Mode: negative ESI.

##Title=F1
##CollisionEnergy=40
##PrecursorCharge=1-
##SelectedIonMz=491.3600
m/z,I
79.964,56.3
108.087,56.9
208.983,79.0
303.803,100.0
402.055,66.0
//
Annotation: Unknown. Eluted at 12.0 min.

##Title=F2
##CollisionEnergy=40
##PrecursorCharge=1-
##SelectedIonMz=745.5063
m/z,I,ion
78.959,17.5,O3P-
152.996,14.6,C3H6O5P-
171.007,3.7,
255.233,41.0,C16H31O2-
279.234,100.0,C18H31O2-
391.227,2.5,
745.507,48.4,C40H74O10P- (precursor)
//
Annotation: Level 3: PG 16:0_18:2 | C40H75O10P | [M-H]-. Eluted at 11.8 min.

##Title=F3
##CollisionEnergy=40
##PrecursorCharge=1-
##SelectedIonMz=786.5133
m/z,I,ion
59.014,7.8,C2H3O2-
78.959,29.2,O3P-
140.012,15.9,C2H7NO4P-
196.039,5.3,C5H11NO5P-
209.967,3.2,
229.196,3.1,
276.111,2.8,
277.113,2.8,
279.233,94.4,C18H31O2-
283.243,32.4,C21H31-
327.234,100.0,
343.228,5.8,
476.280,12.9,
786.515,31.7,C45H73NO8P- (precursor)
//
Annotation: Fragments are those of a phosphatidylethanolamine. Mass fits PE 18:2_22:6, C45H74NO8P, as [M-H]-. Eluted at 12.1 min.

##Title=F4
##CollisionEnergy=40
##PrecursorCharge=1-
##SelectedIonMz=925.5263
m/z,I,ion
78.959,82.8,O3P-
96.970,6.6,H2O4P-
150.981,2.5,
152.996,100.0,C3H6O5P-
171.007,2.6,
279.234,4.7,C18H31O2-
281.249,5.0,C18H33O2-
433.237,19.6,
435.253,19.3,
925.527,21.6,C45H83O15P2- (precursor)
//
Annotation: C45H83O15P2-; most likely C45H84O15P2 as [M-H]-. No structure assigned. Class: Glycerophospholipids. Eluted at 11.8 min.
Candidates for C45H84O15P2 [M-H]-, with the chance of each: CCCCCC=CCC=CCCCCCCCC(=O)OCC(O)COP(=O)(O)OCC(O)COP(=O)(O)OCC(O)COC(=O)CCCCCCCCCC=CCCCCCC (30%); CCCCCC=CCC=CCCCCCCCCCC(=O)OCC(O)COP(=O)(O)OCC(O)COP(=O)(O)OCC(O)COC(=O)CCCCCCCC=CCCCCCC (5%); not listed (65%)

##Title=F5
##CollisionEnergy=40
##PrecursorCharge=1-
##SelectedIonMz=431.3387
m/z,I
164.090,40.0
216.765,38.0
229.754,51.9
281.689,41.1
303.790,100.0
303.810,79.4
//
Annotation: No confident match or formula. Eluted at 11.6 min.

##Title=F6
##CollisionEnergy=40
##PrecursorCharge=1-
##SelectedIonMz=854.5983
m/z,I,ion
78.959,19.9,O3P-
168.044,6.0,C4H11NO4P-
224.070,3.8,
259.243,5.7,C19H31-
283.265,62.8,C18H35O2-
303.234,100.0,C20H31O2-
508.342,8.1,C25H51NO7P-
794.576,58.5,C45H81NO8P-
//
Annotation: Fragments are those of a phosphatidylcholine. Mass fits PC 18:0_20:4, C46H84NO8P, as [M+HCOO]-. Eluted at 11.9 min.

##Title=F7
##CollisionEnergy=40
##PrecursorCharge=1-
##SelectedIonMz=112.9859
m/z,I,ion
60.087,3.9,
62.035,3.6,
68.996,100.0,CF3-
72.061,3.7,
81.919,3.4,
84.083,3.4,
99.014,3.7,
104.069,3.3,
112.985,4.6,C2F3O2- (precursor)
//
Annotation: C2F3O2-; most likely C2HF3O2 as [M-H]-. No structure assigned. Class: Carboxylic acids and derivatives. Eluted at 11.6 min.
Candidates for C2HF3O2 [M-H]-, with the chance of each: Trifluoroacetic acid, O=C(O)C(F)(F)F (50%); 2,2-difluoro-2-hydroxyacetyl fluoride, O=C(F)C(O)(F)F (7%); 3,3,4-trifluorodioxetane, FC1OOC1(F)F (3%); not listed (40%)

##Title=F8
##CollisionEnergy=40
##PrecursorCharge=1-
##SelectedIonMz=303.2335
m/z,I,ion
59.014,8.9,C2H3O2-
81.033,1.8,
205.197,2.4,C15H25-
208.978,2.3,
221.196,1.8,
259.243,8.7,C19H31-
303.234,100.0,C20H31O2- (precursor)
//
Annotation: Ion formula C20H31O2-; adduct and structure open. Class: Fatty Acyls. May be an in-source fragment. Eluted at 11.9 min.

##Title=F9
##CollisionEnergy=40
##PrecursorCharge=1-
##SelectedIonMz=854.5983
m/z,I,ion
78.959,16.3,O3P-
168.044,5.0,C4H11NO4P-
224.070,4.5,C7H15NO5P-
259.244,5.3,C19H31-
283.265,66.4,C18H35O2-
303.234,100.0,C20H31O2-
508.342,7.0,C25H51NO7P-
794.576,59.4,C45H81NO8P-
//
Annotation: [M+HCOO]- of PC 18:0_20:4, C46H84NO8P (rule-based lipid annotation). Eluted at 12.1 min.

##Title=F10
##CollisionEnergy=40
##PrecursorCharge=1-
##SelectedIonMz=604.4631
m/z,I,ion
79.958,33.1,
80.965,25.0,HO3S-
94.981,2.5,
333.211,10.6,C17H33O4S-
336.222,2.9,
350.238,93.4,C17H36NO4S-
392.249,21.6,C19H38NO5S-
604.464,100.0,C33H66NO6S- (precursor)
//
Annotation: C33H66NO6S-; most likely C33H67NO6S as [M-H]-. No structure assigned. Class: Fatty Acyls. Eluted at 12.0 min.

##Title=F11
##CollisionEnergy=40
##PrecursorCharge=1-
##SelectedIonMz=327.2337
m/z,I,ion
59.014,21.7,C2H3O2-
177.166,4.2,C13H21-
229.197,17.1,C17H25-
251.747,5.0,
278.786,4.1,
283.244,58.8,C21H31-
292.977,3.9,
303.832,4.5,
304.106,3.7,
323.098,4.2,
327.234,100.0,C22H31O2- (precursor)
//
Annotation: Lipid FA 22:6 (C22H32O2, [M-H]-); chains and positions are not fixed. Eluted at 11.9 min.

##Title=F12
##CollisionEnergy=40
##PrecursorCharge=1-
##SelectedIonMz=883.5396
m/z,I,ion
78.959,55.3,O3P-
96.970,10.9,H2O4P-
152.996,16.3,C3H6O5P-
223.002,4.9,C6H8O7P-
241.012,23.2,C6H10O8P-
255.234,3.7,C16H31O2-
256.237,2.3,
281.249,37.6,C18H33O2-
303.234,13.2,C20H31O2-
303.800,6.1,
417.242,7.0,
579.297,4.4,C27H48O11P-
823.539,10.6,
883.541,100.0,C47H80O13P- (precursor)
//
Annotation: phosphatidylinositol; PI 18:1_20:4; C47H81O13P; [M-H]-. Eluted at 11.7 min.

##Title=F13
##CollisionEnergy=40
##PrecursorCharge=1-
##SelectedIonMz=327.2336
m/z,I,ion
59.014,26.9,C2H3O2-
116.936,4.7,
142.877,5.5,
224.981,5.0,
229.197,11.3,C17H25-
242.828,5.2,
283.244,73.7,C21H31-
303.795,9.6,
303.812,5.8,
327.234,100.0,C22H31O2- (precursor)
//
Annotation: Lipid FA 22:6 (C22H32O2, [M-H]-); chains and positions are not fixed. Eluted at 12.0 min.

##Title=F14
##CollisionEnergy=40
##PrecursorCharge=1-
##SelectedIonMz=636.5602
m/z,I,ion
71.886,6.8,
73.078,6.7,
235.207,10.7,C16H27O-
261.223,10.9,C18H29O-
293.286,18.1,C20H37O-
310.313,11.7,C20H40NO-
336.328,55.9,C22H42NO-
590.554,100.0,C38H72NO3-
//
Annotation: Ion formula C39H74NO5-; adduct and structure open. Class: Fatty Acyls. Eluted at 12.0 min.

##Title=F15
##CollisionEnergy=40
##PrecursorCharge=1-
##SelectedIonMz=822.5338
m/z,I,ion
59.014,5.8,C2H3O2-
69.035,4.9,C4H5O-
78.959,46.2,O3P-
83.050,5.5,C5H7O-
97.030,9.1,C5H5O2-
140.012,17.8,C2H7NO4P-
196.039,13.8,C5H11NO5P-
283.265,100.0,C18H35O2-
303.794,12.3,
341.214,4.3,C22H29O3-
359.224,56.2,
464.315,4.3,
480.310,10.9,
822.534,77.3,C45H77NO10P- (precursor)
//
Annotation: Ion formula C45H77NO10P-; adduct and structure open. Class: Glycerophospholipids. Eluted at 12.1 min.

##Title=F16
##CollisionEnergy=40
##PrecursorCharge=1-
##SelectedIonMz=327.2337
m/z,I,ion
59.014,24.3,C2H3O2-
97.856,3.5,
119.940,3.5,
141.000,4.0,
145.106,3.7,
177.166,4.1,C13H21-
193.911,3.8,
229.197,15.9,C17H25-
273.283,3.9,
283.244,69.0,C21H31-
303.805,4.8,
327.234,100.0,C22H31O2- (precursor)
//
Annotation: Lipid FA 22:6 (C22H32O2, [M-H]-); chains and positions are not fixed. Eluted at 11.8 min.

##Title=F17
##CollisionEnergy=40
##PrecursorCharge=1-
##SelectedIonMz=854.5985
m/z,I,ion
78.959,18.4,O3P-
152.996,2.2,
168.044,5.9,C4H11NO4P-
224.070,4.7,C7H15NO5P-
259.244,6.0,C19H31-
283.265,72.6,C18H35O2-
303.234,100.0,C20H31O2-
303.808,2.3,
304.237,2.3,
508.343,7.9,C25H51NO7P-
794.576,61.2,C45H81NO8P-
//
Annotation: Head-group and chain ions give phosphatidylcholine: PC 18:0_20:4, C46H84NO8P, [M+HCOO]-. Eluted at 11.8 min.

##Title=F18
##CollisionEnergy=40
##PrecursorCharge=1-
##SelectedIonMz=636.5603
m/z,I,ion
82.922,7.3,
235.207,15.1,C16H27O-
261.223,8.1,C18H29O-
293.286,18.9,C20H37O-
336.327,55.0,C22H42NO-
399.175,8.1,
467.790,8.3,
511.948,8.1,
564.145,8.8,
577.798,9.4,
590.553,100.0,C38H72NO3-
//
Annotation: Ion formula C39H74NO5-; adduct and structure open. Class: Fatty Acyls. Eluted at 12.1 min.

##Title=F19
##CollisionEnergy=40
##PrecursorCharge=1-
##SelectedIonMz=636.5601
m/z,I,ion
76.068,9.6,
130.015,9.9,C4H4NO4-
133.135,12.0,
144.002,10.2,
190.226,10.3,
241.278,10.4,
293.287,16.7,C20H37O-
336.328,43.4,C22H42NO-
357.975,10.7,
533.865,12.1,
590.552,100.0,C38H72NO3-
//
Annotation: Ion formula C39H74NO5-; adduct and structure open. Class: Fatty Acyls. Eluted at 11.9 min.

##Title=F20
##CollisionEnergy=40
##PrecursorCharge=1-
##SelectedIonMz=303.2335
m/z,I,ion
59.014,6.9,C2H3O2-
66.015,1.5,
73.032,1.4,
129.055,1.3,
179.978,1.3,
205.197,2.0,C15H25-
232.962,1.4,
259.243,10.3,C19H31-
277.702,1.2,
303.234,100.0,C20H31O2- (precursor)
//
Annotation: Ion formula C20H31O2-; adduct and structure open. Class: Fatty Acyls. May be an in-source fragment. Eluted at 11.9 min.

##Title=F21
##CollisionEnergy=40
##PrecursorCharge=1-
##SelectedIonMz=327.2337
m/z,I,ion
59.014,25.2,C2H3O2-
112.139,4.3,
208.977,7.3,
214.983,4.3,
229.197,9.5,C17H25-
279.210,4.7,
283.244,73.7,C21H31-
303.797,10.4,
327.234,100.0,C22H31O2- (precursor)
//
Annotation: Lipid FA 22:6 (C22H32O2, [M-H]-); chains and positions are not fixed. Eluted at 12.1 min.

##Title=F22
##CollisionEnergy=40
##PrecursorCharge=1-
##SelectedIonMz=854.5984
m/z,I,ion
78.959,16.5,O3P-
168.044,5.8,C4H11NO4P-
224.070,3.7,
259.243,4.7,C19H31-
283.265,61.0,C18H35O2-
303.234,100.0,C20H31O2-
508.342,6.4,C25H51NO7P-
794.576,59.9,C45H81NO8P-
//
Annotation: [M+HCOO]- of PC 18:0_20:4, C46H84NO8P (rule-based lipid annotation). Eluted at 12.0 min.

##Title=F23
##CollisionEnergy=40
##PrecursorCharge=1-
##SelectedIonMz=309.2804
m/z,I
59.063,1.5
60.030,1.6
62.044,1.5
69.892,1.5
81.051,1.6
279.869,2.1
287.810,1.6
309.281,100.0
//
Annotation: Unassigned. Eluted at 11.6 min.

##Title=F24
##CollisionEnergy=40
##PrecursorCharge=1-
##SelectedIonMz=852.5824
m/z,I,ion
78.959,30.6,O3P-
88.064,3.9,
152.996,3.2,
168.044,9.7,C4H11NO4P-
224.069,5.6,C7H15NO5P-
255.233,43.5,C16H31O2-
259.244,4.1,C19H31-
281.249,53.2,C18H33O2-
285.259,2.3,
303.234,92.3,C20H31O2-
329.249,63.2,C22H33O2-
480.310,6.9,C23H47NO7P-
506.327,7.9,C25H49NO7P-
792.560,100.0,C45H79NO8P-
//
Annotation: Fragments are those of a phosphatidylcholine. Mass fits PC 38:5, C46H82NO8P, as [M+HCOO]-. Eluted at 11.6 min.

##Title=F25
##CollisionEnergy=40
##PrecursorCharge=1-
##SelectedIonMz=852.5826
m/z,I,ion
78.959,32.0,O3P-
88.064,3.5,
144.106,3.1,
168.044,6.4,C4H11NO4P-
224.070,4.1,C7H15NO5P-
255.233,95.7,C16H31O2-
281.249,23.7,C18H33O2-
285.259,5.1,C21H33-
303.234,38.0,C20H31O2-
329.250,100.0,C22H33O2-
329.271,5.8,C19H37O4-
402.101,3.3,
480.311,9.5,C23H47NO7P-
792.560,90.3,C45H79NO8P-
//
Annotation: PC 16:0_22:5, C46H82NO8P, [M+HCOO]-; phosphatidylcholine by its class-specific fragments. Eluted at 11.8 min.

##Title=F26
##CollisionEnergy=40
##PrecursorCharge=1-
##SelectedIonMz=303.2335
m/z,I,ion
52.893,1.2,
59.014,4.1,C2H3O2-
111.861,1.2,
181.050,1.1,
205.197,2.7,C15H25-
259.243,11.5,C19H31-
267.274,1.3,
300.374,1.3,
303.233,100.0,C20H31O2- (precursor)
//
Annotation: Ion formula C20H31O2-; adduct and structure open. Class: Fatty Acyls. May be an in-source fragment. Eluted at 11.7 min.

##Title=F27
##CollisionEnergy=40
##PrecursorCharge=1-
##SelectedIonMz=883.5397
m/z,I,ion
78.959,81.0,O3P-
96.970,16.7,H2O4P-
152.996,16.7,C3H6O5P-
223.002,7.6,C6H8O7P-
241.012,31.2,C6H10O8P-
255.234,8.9,C16H31O2-
259.024,2.7,
281.249,50.0,C18H33O2-
297.039,2.7,
303.233,15.8,C20H31O2-
417.243,7.8,
579.297,3.3,C27H48O11P-
823.540,4.5,
883.541,100.0,C47H80O13P- (precursor)
//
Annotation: Level 3: PI 18:1_20:4 | C47H81O13P | [M-H]-. Double-bond positions are not determined. Eluted at 11.8 min.

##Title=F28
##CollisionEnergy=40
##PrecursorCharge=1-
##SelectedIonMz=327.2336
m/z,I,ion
59.014,19.7,C2H3O2-
122.960,2.9,
149.134,3.1,C11H17-
221.030,3.9,
229.197,12.5,C17H25-
244.089,2.9,
283.244,58.8,C21H31-
299.031,3.4,
327.234,100.0,C22H31O2- (precursor)
//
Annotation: Lipid FA 22:6 (C22H32O2, [M-H]-); chains and positions are not fixed. Eluted at 11.8 min.

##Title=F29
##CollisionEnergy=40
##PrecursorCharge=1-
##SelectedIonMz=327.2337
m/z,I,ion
59.014,18.6,C2H3O2-
219.758,3.4,
229.197,11.7,C17H25-
283.244,68.2,C21H31-
327.234,100.0,C22H31O2- (precursor)
//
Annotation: Lipid FA 22:6 (C22H32O2, [M-H]-); chains and positions are not fixed. Eluted at 11.7 min.

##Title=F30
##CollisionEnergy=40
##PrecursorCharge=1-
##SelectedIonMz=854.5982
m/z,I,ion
78.959,16.6,O3P-
152.996,2.2,
168.044,6.0,C4H11NO4P-
224.070,4.4,C7H15NO5P-
259.244,5.5,C19H31-
283.265,70.1,C18H35O2-
303.234,100.0,C20H31O2-
508.342,7.2,C25H51NO7P-
794.576,56.3,C45H81NO8P-
//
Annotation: Lipid: PC 18:0_20:4 (C46H84NO8P, [M+HCOO]-). Chain lengths come from the fragments; sn-positions and double-bond positions are open. Eluted at 11.8 min.

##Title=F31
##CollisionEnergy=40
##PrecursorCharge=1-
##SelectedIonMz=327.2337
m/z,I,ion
59.014,24.6,C2H3O2-
152.876,5.3,
229.197,12.8,C17H25-
258.251,4.7,
278.345,5.9,
283.243,60.7,C21H31-
303.799,10.6,
327.234,100.0,C22H31O2- (precursor)
//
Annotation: Lipid FA 22:6 (C22H32O2, [M-H]-); chains and positions are not fixed. Eluted at 12.0 min.

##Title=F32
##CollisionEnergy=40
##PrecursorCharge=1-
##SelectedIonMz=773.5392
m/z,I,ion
78.959,23.6,O3P-
85.951,2.6,
96.970,2.5,
112.986,3.6,
152.996,16.2,C3H6O5P-
171.007,3.4,
279.233,100.0,C18H31O2-
280.237,3.1,
281.249,14.4,C18H33O2-
283.265,41.4,C18H35O2-
303.793,2.8,
328.237,2.6,
419.256,3.6,
773.540,50.1,C42H78O10P- (precursor)
//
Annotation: Fragments are those of a phosphatidylglycerol (or its isomer BMP). Mass fits PG 36:2, C42H79O10P, as [M-H]-. Eluted at 11.6 min.

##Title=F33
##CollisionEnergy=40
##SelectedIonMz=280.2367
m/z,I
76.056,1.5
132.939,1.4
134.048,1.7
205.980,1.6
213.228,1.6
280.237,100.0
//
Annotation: No annotation. Eluted at 11.6 min.

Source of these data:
Source: Homo sapiens
MS platform: Thermo Q Exactive HF-X Orbitrap
Material: monocytes (cultured cells)
Method: reversed phase C18, negative mode
Treatment: beta-glucan plus physiologic carbon sources
This injection: chromatography: Reversed phase; ACQUITY UPLC BEH C18 (100 x 2.1mm,1.7um); sample source: Cultured cells
Dataset: Lactate activates trained immunity by fueling the tricarboxylic acid cycle and regulating histone lactylation
Accession: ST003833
